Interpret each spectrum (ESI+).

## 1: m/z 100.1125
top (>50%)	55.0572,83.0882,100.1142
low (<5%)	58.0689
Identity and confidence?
Not annotated. tR 2.5 min.

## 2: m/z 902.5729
top (>50%)	625.5166
mid (5-20%)	339.2879 [C21H39O3+],885.3619,885.5463 [C47H82O13P+ (loss of NH3)],902.5717 [precursor]
Annotation?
Ion C47H85NO13P+, likely [M+NH4]+ of C47H81O13P; structure open. Confidence 1.00. tR 5.3 min.

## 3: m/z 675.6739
top (>50%)	338.3412 [C22H44NO+]
high (20-50%)	675.6742 [precursor]
mid (5-20%)	303.3047 [C22H39+],321.3133
Identity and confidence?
Composition C44H87N2O2+; not identified further. Class: Fatty Acyls. Confidence 0.98. tR 4.5 min.

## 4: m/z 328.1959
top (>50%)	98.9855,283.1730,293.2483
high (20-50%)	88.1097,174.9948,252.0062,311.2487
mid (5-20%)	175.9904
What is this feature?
No annotation. tR 1.2 min.

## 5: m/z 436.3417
top (>50%)	391.2836 [C24H39O4+ (loss of C2H7N)],436.3425 [precursor]
high (20-50%)	149.0232 [C8H5O3+]
mid (5-20%)	167.0383,279.1506
low (<5%)	169.9084,261.1546,271.9789
Best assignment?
Ion C26H46NO4+, likely [M+NH4]+ of C26H42O4; structure open. Confidence 0.92. tR 4.3 min.

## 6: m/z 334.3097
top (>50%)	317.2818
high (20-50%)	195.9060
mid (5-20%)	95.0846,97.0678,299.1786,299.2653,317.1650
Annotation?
No annotation. tR 3.5 min.

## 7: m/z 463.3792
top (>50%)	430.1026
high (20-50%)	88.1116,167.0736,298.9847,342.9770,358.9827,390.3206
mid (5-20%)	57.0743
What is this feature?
Not annotated. tR 3.6 min.

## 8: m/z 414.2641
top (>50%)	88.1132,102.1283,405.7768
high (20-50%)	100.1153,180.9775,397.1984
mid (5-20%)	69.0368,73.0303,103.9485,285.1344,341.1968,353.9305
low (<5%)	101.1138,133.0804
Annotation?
No confident match or formula. tR 1.1 min.

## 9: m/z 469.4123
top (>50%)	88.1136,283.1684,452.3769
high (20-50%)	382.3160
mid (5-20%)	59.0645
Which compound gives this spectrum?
Unassigned. tR 3.0 min.

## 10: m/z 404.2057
top (>50%)	387.1808 [C22H27O6+ (loss of NH3)]
high (20-50%)	105.0710,121.0650 [C8H9O+],404.2076 [precursor]
mid (5-20%)	267.1240 [C14H19O5+]
low (<5%)	69.0354,93.0715,119.0503,129.0554,147.0662 [C6H11O4+],281.1044,369.1698
Best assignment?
Ion C22H30NO6+, likely [M+NH4]+ of C22H26O6; structure open. Confidence 0.99. tR 0.6 min.
Possible structures for C22H26O6 [M+NH4]+ (probability): Cc1ccc(C2OC3COC(c4ccc(C)cc4)OC3C(C(O)CO)O2)cc1, p=0.47 | Cc1cccc(C2OC3COC(c4cccc(C)c4)OC3C(C(O)CO)O2)c1, p=0.06 | Cc1ccccc1C1OC2COC(c3ccccc3C)OC2C(C(O)CO)O1, p=0.05 | Cc1ccc(C2OCC(C3OC(c4ccc(C)cc4)OC3C(O)CO)O2)cc1, p=0.04 | other, p=0.38

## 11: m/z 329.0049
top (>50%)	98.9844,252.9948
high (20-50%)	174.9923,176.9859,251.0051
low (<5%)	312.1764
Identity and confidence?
Unassigned. tR 2.9 min.

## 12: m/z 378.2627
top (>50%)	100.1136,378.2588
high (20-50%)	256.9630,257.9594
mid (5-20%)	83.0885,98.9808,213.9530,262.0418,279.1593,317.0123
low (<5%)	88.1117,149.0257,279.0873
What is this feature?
No confident match or formula. tR 1.2 min.

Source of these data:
Sample origin: Homo sapiens
Study design: Study of how chronic exercise training and an acute exercise session affect metabolic risk factors and adipose tissue in overweight adults. Adipose tissue was sampled before and one hour after a 1 h exercise session. Pooled plasma, lipid standards and experiment pools serve as controls.
Method: QTOF positive mode
Material: subcutaneous adipose tissue
Treatment: one hour after acute exercise
Project: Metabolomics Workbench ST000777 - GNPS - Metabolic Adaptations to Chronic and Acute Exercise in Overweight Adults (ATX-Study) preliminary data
